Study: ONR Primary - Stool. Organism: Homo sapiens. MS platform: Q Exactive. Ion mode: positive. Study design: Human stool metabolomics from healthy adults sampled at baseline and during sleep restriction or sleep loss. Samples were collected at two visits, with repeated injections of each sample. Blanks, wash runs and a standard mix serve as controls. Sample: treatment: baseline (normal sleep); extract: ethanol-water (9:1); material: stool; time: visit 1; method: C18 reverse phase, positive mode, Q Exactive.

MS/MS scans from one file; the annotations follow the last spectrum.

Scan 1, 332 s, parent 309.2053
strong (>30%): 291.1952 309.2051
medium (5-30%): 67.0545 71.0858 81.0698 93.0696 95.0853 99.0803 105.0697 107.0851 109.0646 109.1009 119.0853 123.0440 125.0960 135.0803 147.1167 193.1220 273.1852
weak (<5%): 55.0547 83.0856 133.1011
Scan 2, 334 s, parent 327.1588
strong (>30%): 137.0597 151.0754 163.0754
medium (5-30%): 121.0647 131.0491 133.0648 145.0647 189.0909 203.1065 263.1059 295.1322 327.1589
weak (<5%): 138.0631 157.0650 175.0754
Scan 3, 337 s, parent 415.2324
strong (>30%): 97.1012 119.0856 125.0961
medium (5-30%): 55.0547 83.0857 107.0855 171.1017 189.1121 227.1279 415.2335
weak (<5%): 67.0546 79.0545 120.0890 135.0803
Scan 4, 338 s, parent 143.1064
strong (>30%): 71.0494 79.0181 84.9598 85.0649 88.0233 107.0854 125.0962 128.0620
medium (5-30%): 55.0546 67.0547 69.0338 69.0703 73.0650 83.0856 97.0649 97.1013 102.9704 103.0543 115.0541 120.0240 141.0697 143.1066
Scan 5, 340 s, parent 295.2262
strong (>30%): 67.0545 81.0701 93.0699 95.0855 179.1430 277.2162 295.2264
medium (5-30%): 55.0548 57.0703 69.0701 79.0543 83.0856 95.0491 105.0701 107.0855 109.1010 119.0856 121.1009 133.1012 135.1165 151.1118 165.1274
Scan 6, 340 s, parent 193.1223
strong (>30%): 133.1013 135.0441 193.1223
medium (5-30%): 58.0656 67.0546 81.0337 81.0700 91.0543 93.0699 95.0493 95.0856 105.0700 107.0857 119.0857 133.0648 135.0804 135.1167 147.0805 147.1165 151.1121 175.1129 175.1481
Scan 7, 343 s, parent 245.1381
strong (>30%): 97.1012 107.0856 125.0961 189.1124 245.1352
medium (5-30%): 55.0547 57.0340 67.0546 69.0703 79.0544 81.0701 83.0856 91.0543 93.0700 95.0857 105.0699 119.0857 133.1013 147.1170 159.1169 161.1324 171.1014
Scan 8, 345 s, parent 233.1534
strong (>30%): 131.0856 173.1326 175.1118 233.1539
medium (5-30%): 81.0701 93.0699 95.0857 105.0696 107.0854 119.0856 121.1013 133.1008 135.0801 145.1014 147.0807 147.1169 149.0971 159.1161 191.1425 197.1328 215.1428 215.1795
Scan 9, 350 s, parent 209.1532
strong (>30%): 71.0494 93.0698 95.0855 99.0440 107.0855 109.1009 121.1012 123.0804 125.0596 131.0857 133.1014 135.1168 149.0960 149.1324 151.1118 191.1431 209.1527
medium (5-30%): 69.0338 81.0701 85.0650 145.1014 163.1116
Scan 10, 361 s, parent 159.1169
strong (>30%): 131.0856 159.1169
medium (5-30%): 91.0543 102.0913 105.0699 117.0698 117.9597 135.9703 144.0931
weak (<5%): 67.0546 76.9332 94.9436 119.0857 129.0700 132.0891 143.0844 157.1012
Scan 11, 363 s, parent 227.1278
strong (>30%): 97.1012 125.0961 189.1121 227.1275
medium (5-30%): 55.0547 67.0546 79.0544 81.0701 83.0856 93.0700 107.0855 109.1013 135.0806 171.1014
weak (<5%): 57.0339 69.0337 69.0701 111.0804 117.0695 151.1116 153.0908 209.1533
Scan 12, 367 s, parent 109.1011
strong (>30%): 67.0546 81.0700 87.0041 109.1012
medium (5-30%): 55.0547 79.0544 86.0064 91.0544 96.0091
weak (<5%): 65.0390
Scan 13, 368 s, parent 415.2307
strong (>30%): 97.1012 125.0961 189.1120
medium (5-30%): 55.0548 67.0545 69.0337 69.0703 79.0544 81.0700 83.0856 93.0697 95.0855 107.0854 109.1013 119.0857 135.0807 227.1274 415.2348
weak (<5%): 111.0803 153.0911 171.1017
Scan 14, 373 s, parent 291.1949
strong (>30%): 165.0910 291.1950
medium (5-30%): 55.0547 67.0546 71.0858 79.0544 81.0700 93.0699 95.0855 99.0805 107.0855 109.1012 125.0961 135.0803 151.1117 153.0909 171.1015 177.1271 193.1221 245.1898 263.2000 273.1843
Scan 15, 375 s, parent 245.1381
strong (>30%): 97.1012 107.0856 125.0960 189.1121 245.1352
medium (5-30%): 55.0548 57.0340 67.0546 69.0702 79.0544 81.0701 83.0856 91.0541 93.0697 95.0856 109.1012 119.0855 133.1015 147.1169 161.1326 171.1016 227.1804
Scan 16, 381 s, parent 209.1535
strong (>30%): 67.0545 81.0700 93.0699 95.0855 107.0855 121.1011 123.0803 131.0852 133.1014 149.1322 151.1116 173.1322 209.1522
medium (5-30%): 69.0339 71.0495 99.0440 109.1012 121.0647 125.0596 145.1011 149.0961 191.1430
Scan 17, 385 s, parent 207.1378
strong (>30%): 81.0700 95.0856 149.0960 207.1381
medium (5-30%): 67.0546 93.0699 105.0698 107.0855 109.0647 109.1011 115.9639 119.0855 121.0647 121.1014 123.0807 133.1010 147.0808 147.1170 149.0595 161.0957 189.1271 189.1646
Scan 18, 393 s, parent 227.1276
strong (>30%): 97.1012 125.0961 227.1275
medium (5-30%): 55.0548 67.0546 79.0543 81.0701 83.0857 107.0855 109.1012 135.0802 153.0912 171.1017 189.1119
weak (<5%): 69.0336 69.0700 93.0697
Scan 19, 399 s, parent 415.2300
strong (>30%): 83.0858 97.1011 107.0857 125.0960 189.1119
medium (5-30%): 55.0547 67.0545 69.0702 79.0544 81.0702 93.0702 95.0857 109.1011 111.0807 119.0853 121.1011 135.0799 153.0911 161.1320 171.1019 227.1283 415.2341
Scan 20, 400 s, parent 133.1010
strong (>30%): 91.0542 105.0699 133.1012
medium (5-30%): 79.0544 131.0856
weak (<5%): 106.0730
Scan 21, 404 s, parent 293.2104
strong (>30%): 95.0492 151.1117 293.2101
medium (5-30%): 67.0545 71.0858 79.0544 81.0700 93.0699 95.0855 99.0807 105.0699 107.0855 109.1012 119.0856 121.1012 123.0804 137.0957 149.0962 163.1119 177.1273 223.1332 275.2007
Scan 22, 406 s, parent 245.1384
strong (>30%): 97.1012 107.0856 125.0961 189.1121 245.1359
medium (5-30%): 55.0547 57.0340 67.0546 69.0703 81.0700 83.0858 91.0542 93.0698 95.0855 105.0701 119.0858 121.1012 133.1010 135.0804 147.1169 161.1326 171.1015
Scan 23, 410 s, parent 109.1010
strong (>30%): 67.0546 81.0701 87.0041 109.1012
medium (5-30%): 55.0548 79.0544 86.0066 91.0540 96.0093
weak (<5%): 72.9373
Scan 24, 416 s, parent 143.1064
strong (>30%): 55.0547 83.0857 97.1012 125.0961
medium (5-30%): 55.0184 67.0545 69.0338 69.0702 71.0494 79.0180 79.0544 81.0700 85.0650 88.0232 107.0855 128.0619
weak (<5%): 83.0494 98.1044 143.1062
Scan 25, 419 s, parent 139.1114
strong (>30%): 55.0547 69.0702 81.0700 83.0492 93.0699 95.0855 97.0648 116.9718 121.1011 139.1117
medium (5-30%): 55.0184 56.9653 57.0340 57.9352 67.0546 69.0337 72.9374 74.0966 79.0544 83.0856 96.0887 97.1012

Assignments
1 (309.2053): The ion is C18H29O4+.
Peak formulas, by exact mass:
55.0547 C4H7+
67.0545 C5H7+
71.0858 C5H11+
81.0698 C6H9+
83.0856 C6H11+
93.0696 C7H9+
95.0853 C7H11+
99.0803 C6H11O+
105.0697 C8H9+
107.0851 C8H11+
109.0646 C7H9O+
109.1009 C8H13+
119.0853 C9H11+
123.0440 C7H7O2+
125.0960 C8H13O+
133.1011 C10H13+
135.0803 C9H11O+
147.1167 C11H15+
193.1220 C12H17O2+
273.1852 C18H25O2+ loss of 2 H2O
291.1952 C18H27O3+ loss of H2O
309.2051 C18H29O4+ precursor
2 (327.1588): The ion is C20H23O4+.
Candidates, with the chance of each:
30% Secoisolariciresinol, COc1cc(CC(CO)C(CO)Cc2ccc(O)c(OC)c2)ccc1O as [M+H-2H2O]+
3% COc1ccc2c(c1)CC(C1COc3ccc(OC)cc3C1)CO2 as [M+H]+
67% not listed
Peak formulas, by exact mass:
121.0647 C8H9O+
131.0491 C9H7O+
133.0648 C9H9O+
137.0597 C8H9O2+
145.0647 C10H9O+
151.0754 C9H11O2+
157.0650 C11H9O+
163.0754 C10H11O2+
175.0754 C11H11O2+
189.0909 C12H13O2+
203.1065 C13H15O2+
263.1059 C18H15O2+ loss of C2H8O2
295.1322 C19H19O3+ loss of CH4O
327.1589 C20H23O4+ precursor
3 (415.2324): The ion is C21H35O8+.
Peak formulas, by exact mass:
55.0547 C4H7+
67.0546 C5H7+
79.0545 C6H7+
83.0857 C6H11+
97.1012 C7H13+
107.0855 C8H11+
119.0856 C9H11+
125.0961 C8H13O+
135.0803 C9H11O+
171.1017 C9H15O3+
189.1121 C9H17O4+
227.1279 C12H19O4+
415.2335 C21H35O8+ precursor
4 (143.1064): The ion is C8H15O2+.
Peak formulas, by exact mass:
55.0546 C4H7+ loss of C4H8O2
67.0547 C5H7+ loss of C3H8O2
69.0338 C4H5O+ loss of C4H10O
69.0703 C5H9+ loss of C3H6O2
71.0494 C4H7O+ loss of C4H8O
73.0650 C4H9O+ loss of C4H6O
83.0856 C6H11+ loss of C2H4O2
85.0649 C5H9O+ loss of C3H6O
97.0649 C6H9O+ loss of C2H6O
97.1013 C7H13+ loss of CH2O2
107.0854 C8H11+ loss of 2 H2O
125.0962 C8H13O+ loss of H2O
143.1066 C8H15O2+ precursor
5 (295.2262): The ion is C18H31O3+.
Peak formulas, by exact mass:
55.0548 C4H7+
57.0703 C4H9+
67.0545 C5H7+
69.0701 C5H9+
79.0543 C6H7+
81.0701 C6H9+
83.0856 C6H11+
93.0699 C7H9+
95.0491 C6H7O+
95.0855 C7H11+
105.0701 C8H9+
107.0855 C8H11+
109.1010 C8H13+
119.0856 C9H11+
121.1009 C9H13+
133.1012 C10H13+
135.1165 C10H15+
151.1118 C10H15O+
165.1274 C11H17O+
179.1430 C12H19O+
277.2162 C18H29O2+ loss of H2O
295.2264 C18H31O3+ precursor
6 (193.1223): The ion is C12H17O2+.
Peak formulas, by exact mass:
67.0546 C5H7+
81.0337 C5H5O+
81.0700 C6H9+
91.0543 C7H7+
93.0699 C7H9+
95.0493 C6H7O+ loss of C6H10O
95.0856 C7H11+ loss of C5H6O2
105.0700 C8H9+ loss of C4H8O2
107.0857 C8H11+ loss of C4H6O2
119.0857 C9H11+ loss of C3H6O2
133.0648 C9H9O+ loss of C3H8O
133.1013 C10H13+ loss of C2H4O2
135.0441 C8H7O2+ loss of C4H10
135.0804 C9H11O+ loss of C3H6O
135.1167 C10H15+ loss of C2H2O2
147.0805 C10H11O+ loss of C2H6O
147.1165 C11H15+ loss of CH2O2
151.1121 C10H15O+ loss of C2H2O
193.1223 C12H17O2+ precursor
7 (245.1381): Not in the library, but it fragments like Diethyl 2-methyl-3-oxosuccinate (CCOC(=O)C(=O)C(C)C(=O)OCC) offset by +42.0470 = +C3H6. Likely C12H20O5, observed as [M+H]+. The formula is firmer than the structure.
Peak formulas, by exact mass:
55.0547 C4H7+
57.0340 C3H5O+
67.0546 C5H7+
69.0703 C5H9+
79.0544 C6H7+
81.0701 C6H9+
83.0856 C6H11+
93.0700 C7H9+
97.1012 C7H13+
107.0856 C8H11+
125.0961 C8H13O+
171.1014 C9H15O3+ loss of C3H6O2
189.1124 C9H17O4+ loss of C3H4O
8 (233.1534): The ion is C15H21O2+.
Peak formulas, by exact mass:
81.0701 C6H9+
93.0699 C7H9+
95.0857 C7H11+
105.0696 C8H9+
107.0854 C8H11+
119.0856 C9H11+
121.1013 C9H13+
131.0856 C10H11+
133.1008 C10H13+
135.0801 C9H11O+ loss of C6H10O
145.1014 C11H13+ loss of C4H8O2
147.0807 C10H11O+ loss of C5H10O
147.1169 C11H15+ loss of C4H6O2
149.0971 C10H13O+ loss of C5H8O
159.1161 C12H15+ loss of C3H6O2
173.1326 C13H17+ loss of C2H4O2
175.1118 C12H15O+ loss of C3H6O
191.1425 C13H19O+ loss of C2H2O
197.1328 C15H17+ loss of 2 H2O
215.1428 C15H19O+ loss of H2O
233.1539 C15H21O2+ precursor
9 (209.1532): The ion is C13H21O2+.
Peak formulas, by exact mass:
69.0338 C4H5O+
71.0494 C4H7O+
81.0701 C6H9+
85.0650 C5H9O+
93.0698 C7H9+
95.0855 C7H11+
99.0440 C5H7O2+
107.0855 C8H11+
109.1009 C8H13+
121.1012 C9H13+ loss of C4H8O2
123.0804 C8H11O+ loss of C5H10O
125.0596 C7H9O2+ loss of C6H12
131.0857 C10H11+ loss of C3H10O2
133.1014 C10H13+ loss of C3H8O2
135.1168 C10H15+ loss of C3H6O2
145.1014 C11H13+ loss of C2H8O2
149.0960 C10H13O+ loss of C3H8O
149.1324 C11H17+ loss of C2H4O2
151.1118 C10H15O+ loss of C3H6O
163.1116 C11H15O+ loss of C2H6O
191.1431 C13H19O+ loss of H2O
209.1527 C13H21O2+ precursor
10 (159.1169): The ion is C12H15+.
Peak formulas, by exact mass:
67.0546 C5H7+ loss of C7H8
91.0543 C7H7+ loss of C5H8
105.0699 C8H9+ loss of C4H6
117.0698 C9H9+ loss of C3H6
119.0857 C9H11+ loss of C3H4
129.0700 C10H9+ loss of C2H6
131.0856 C10H11+ loss of C2H4
144.0931 C11H12+•
159.1169 C12H15+ precursor
11 (227.1278): The ion is C12H19O4+. Possibly formed in the source.
Peak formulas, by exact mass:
55.0547 C4H7+
57.0339 C3H5O+
67.0546 C5H7+
69.0337 C4H5O+
69.0701 C5H9+
79.0544 C6H7+
81.0701 C6H9+
83.0856 C6H11+
93.0700 C7H9+
97.1012 C7H13+
107.0855 C8H11+
109.1013 C8H13+
111.0804 C7H11O+
117.0695 C9H9+
125.0961 C8H13O+
135.0806 C9H11O+ loss of C3H8O3
151.1116 C10H15O+ loss of C2H4O3
153.0908 C9H13O2+ loss of C3H6O2
171.1014 C9H15O3+ loss of C3H4O
189.1121 C9H17O4+ loss of C3H2
227.1275 C12H19O4+ precursor
12 (109.1011): The ion is C8H13+.
Peak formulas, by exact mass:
55.0547 C4H7+ loss of C4H6
65.0390 C5H5+ loss of C3H8
67.0546 C5H7+ loss of C3H6
79.0544 C6H7+ loss of C2H6
81.0700 C6H9+ loss of C2H4
109.1012 C8H13+ precursor
13 (415.2307): The ion is C21H35O8+.
Peak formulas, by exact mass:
55.0548 C4H7+
67.0545 C5H7+
69.0337 C4H5O+
69.0703 C5H9+
79.0544 C6H7+
81.0700 C6H9+
83.0856 C6H11+
93.0697 C7H9+
95.0855 C7H11+
97.1012 C7H13+
107.0854 C8H11+
109.1013 C8H13+
111.0803 C7H11O+
119.0857 C9H11+
125.0961 C8H13O+
135.0807 C9H11O+
153.0911 C9H13O2+
171.1017 C9H15O3+
189.1120 C9H17O4+
227.1274 C12H19O4+
415.2348 C21H35O8+ precursor
14 (291.1949): The ion is C18H27O3+.
Peak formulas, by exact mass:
55.0547 C4H7+
67.0546 C5H7+
71.0858 C5H11+
79.0544 C6H7+
81.0700 C6H9+
93.0699 C7H9+
95.0855 C7H11+
99.0805 C6H11O+
107.0855 C8H11+
109.1012 C8H13+
125.0961 C8H13O+
135.0803 C9H11O+
151.1117 C10H15O+
153.0909 C9H13O2+
165.0910 C10H13O2+
171.1015 C9H15O3+
177.1271 C12H17O+
193.1221 C12H17O2+ loss of C6H10O
245.1898 C17H25O+ loss of CH2O2
263.2000 C17H27O2+ loss of CO
273.1843 C18H25O2+ loss of H2O
291.1950 C18H27O3+ precursor
15 (245.1381): Level 3: related to the [M+H]+ ion of Diethyl 2-methyl-3-oxosuccinate, CCOC(=O)C(=O)C(C)C(=O)OCC, with +C3H6 (+42.0470 Da). Ion C12H21O5+, neutral C12H20O5. Treat the relationship as a lead only.
Peak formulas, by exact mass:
55.0548 C4H7+
57.0340 C3H5O+
67.0546 C5H7+
69.0702 C5H9+
79.0544 C6H7+
81.0701 C6H9+
83.0856 C6H11+
93.0697 C7H9+
97.1012 C7H13+
107.0856 C8H11+
109.1012 C8H13+
125.0960 C8H13O+
171.1016 C9H15O3+ loss of C3H6O2
189.1121 C9H17O4+ loss of C3H4O
16 (209.1535): The ion is C13H21O2+.
Peak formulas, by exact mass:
67.0545 C5H7+
69.0339 C4H5O+
71.0495 C4H7O+
81.0700 C6H9+
93.0699 C7H9+
95.0855 C7H11+
99.0440 C5H7O2+
107.0855 C8H11+
109.1012 C8H13+
121.0647 C8H9O+ loss of C5H12O
121.1011 C9H13+ loss of C4H8O2
123.0803 C8H11O+ loss of C5H10O
125.0596 C7H9O2+ loss of C6H12
131.0852 C10H11+ loss of C3H10O2
133.1014 C10H13+ loss of C3H8O2
145.1011 C11H13+ loss of C2H8O2
149.0961 C10H13O+ loss of C3H8O
149.1322 C11H17+ loss of C2H4O2
151.1116 C10H15O+ loss of C3H6O
173.1322 C13H17+ loss of 2 H2O
191.1430 C13H19O+ loss of H2O
209.1522 C13H21O2+ precursor
17 (207.1378): The ion is C13H19O2+.
Peak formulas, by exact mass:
67.0546 C5H7+
81.0700 C6H9+
93.0699 C7H9+
95.0856 C7H11+
105.0698 C8H9+
107.0855 C8H11+
109.0647 C7H9O+ loss of C6H10O
109.1011 C8H13+ loss of C5H6O2
119.0855 C9H11+ loss of C4H8O2
121.0647 C8H9O+ loss of C5H10O
121.1014 C9H13+ loss of C4H6O2
123.0807 C8H11O+ loss of C5H8O
133.1010 C10H13+ loss of C3H6O2
147.0808 C10H11O+ loss of C3H8O
147.1170 C11H15+ loss of C2H4O2
149.0595 C9H9O2+ loss of C4H10
149.0960 C10H13O+ loss of C3H6O
161.0957 C11H13O+ loss of C2H6O
189.1271 C13H17O+ loss of H2O
207.1381 C13H19O2+ precursor
18 (227.1276): The ion is C12H19O4+.
Peak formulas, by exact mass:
55.0548 C4H7+
67.0546 C5H7+
69.0336 C4H5O+
69.0700 C5H9+
79.0543 C6H7+
81.0701 C6H9+
83.0857 C6H11+
93.0697 C7H9+
97.1012 C7H13+
107.0855 C8H11+
109.1012 C8H13+
125.0961 C8H13O+
135.0802 C9H11O+ loss of C3H8O3
153.0912 C9H13O2+ loss of C3H6O2
171.1017 C9H15O3+ loss of C3H4O
189.1119 C9H17O4+ loss of C3H2
227.1275 C12H19O4+ precursor
19 (415.2300): The ion is C21H35O8+.
Peak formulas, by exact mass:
55.0547 C4H7+
67.0545 C5H7+
69.0702 C5H9+
79.0544 C6H7+
81.0702 C6H9+
83.0858 C6H11+
93.0702 C7H9+
95.0857 C7H11+
97.1011 C7H13+
107.0857 C8H11+
109.1011 C8H13+
111.0807 C7H11O+
119.0853 C9H11+
121.1011 C9H13+
125.0960 C8H13O+
135.0799 C9H11O+
153.0911 C9H13O2+
161.1320 C12H17+
171.1019 C9H15O3+
189.1119 C9H17O4+
227.1283 C12H19O4+
415.2341 C21H35O8+ precursor
20 (133.1010): The ion is C10H13+.
Peak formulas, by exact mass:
79.0544 C6H7+ loss of C4H6
91.0542 C7H7+ loss of C3H6
105.0699 C8H9+ loss of C2H4
133.1012 C10H13+ precursor
21 (293.2104): The ion is C18H29O3+.
Peak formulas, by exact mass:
67.0545 C5H7+
71.0858 C5H11+
79.0544 C6H7+
81.0700 C6H9+
93.0699 C7H9+
95.0492 C6H7O+
95.0855 C7H11+
99.0807 C6H11O+
105.0699 C8H9+
107.0855 C8H11+
109.1012 C8H13+
119.0856 C9H11+
121.1012 C9H13+
123.0804 C8H11O+
137.0957 C9H13O+
149.0962 C10H13O+
151.1117 C10H15O+
163.1119 C11H15O+
177.1273 C12H17O+
223.1332 C13H19O3+ loss of C5H10
275.2007 C18H27O2+ loss of H2O
293.2101 C18H29O3+ precursor
22 (245.1384): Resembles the [M+H]+ spectrum of Diethyl 2-methyl-3-oxosuccinate (CCOC(=O)C(=O)C(C)C(=O)OCC, m/z 203.0914); the precursor differs by +C3H6. Ion C12H21O5+, neutral C12H20O5. The formula is firmer than the structure.
Peak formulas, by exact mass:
55.0547 C4H7+
57.0340 C3H5O+
67.0546 C5H7+
69.0703 C5H9+
81.0700 C6H9+
83.0858 C6H11+
93.0698 C7H9+
97.1012 C7H13+
107.0856 C8H11+
121.1012 C9H13+
125.0961 C8H13O+
135.0804 C9H11O+
171.1015 C9H15O3+ loss of C3H6O2
189.1121 C9H17O4+ loss of C3H4O
245.1359 C12H21O5+ precursor
23 (109.1010): The ion is C8H13+.
Peak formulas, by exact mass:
55.0548 C4H7+ loss of C4H6
67.0546 C5H7+ loss of C3H6
79.0544 C6H7+ loss of C2H6
81.0701 C6H9+ loss of C2H4
109.1012 C8H13+ precursor
24 (143.1064): Likely formula C8H14O2 ([M+H]+, ion C8H15O2+).
Candidates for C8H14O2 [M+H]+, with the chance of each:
26% CCCC1CCCC(=O)O1
13% gamma-Octanolactone, CCCCC1CCC(=O)O1
3% 6,6-dimethyloxepan-2-one, CC1(C)CCCC(=O)OC1
58% not listed
Peak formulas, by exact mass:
55.0184 C3H3O+ loss of C5H12O
55.0547 C4H7+ loss of C4H8O2
67.0545 C5H7+ loss of C3H8O2
69.0338 C4H5O+ loss of C4H10O
69.0702 C5H9+ loss of C3H6O2
71.0494 C4H7O+ loss of C4H8O
79.0544 C6H7+ loss of C2H8O2
81.0700 C6H9+ loss of C2H6O2
83.0494 C5H7O+ loss of C3H8O
83.0857 C6H11+ loss of C2H4O2
85.0650 C5H9O+ loss of C3H6O
97.1012 C7H13+ loss of CH2O2
107.0855 C8H11+ loss of 2 H2O
125.0961 C8H13O+ loss of H2O
143.1062 C8H15O2+ precursor
25 (139.1114): The ion is C9H15O+.
Candidates, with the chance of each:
6% Trans,cis-2,6-Nonadienal, CCC=CCCC=CC=O as [M+H]+
5% 4-Hydroxynonenal, CCCCCC(O)C=CC=O as [M+H-H2O]+
3% 2-prop-2-enylcyclohexan-1-one, C=CCC1CCCCC1=O as [M+H]+
86% not listed
Peak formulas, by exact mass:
55.0184 C3H3O+ loss of C6H12
55.0547 C4H7+ loss of C5H8O
57.0340 C3H5O+ loss of C6H10
67.0546 C5H7+ loss of C4H8O
69.0337 C4H5O+ loss of C5H10
69.0702 C5H9+ loss of C4H6O
79.0544 C6H7+ loss of C3H8O
81.0700 C6H9+ loss of C3H6O
83.0492 C5H7O+ loss of C4H8
83.0856 C6H11+ loss of C3H4O
93.0699 C7H9+ loss of C2H6O
95.0855 C7H11+ loss of C2H4O
97.0648 C6H9O+ loss of C3H6
97.1012 C7H13+ loss of C2H2O
121.1011 C9H13+ loss of H2O
139.1117 C9H15O+ precursor
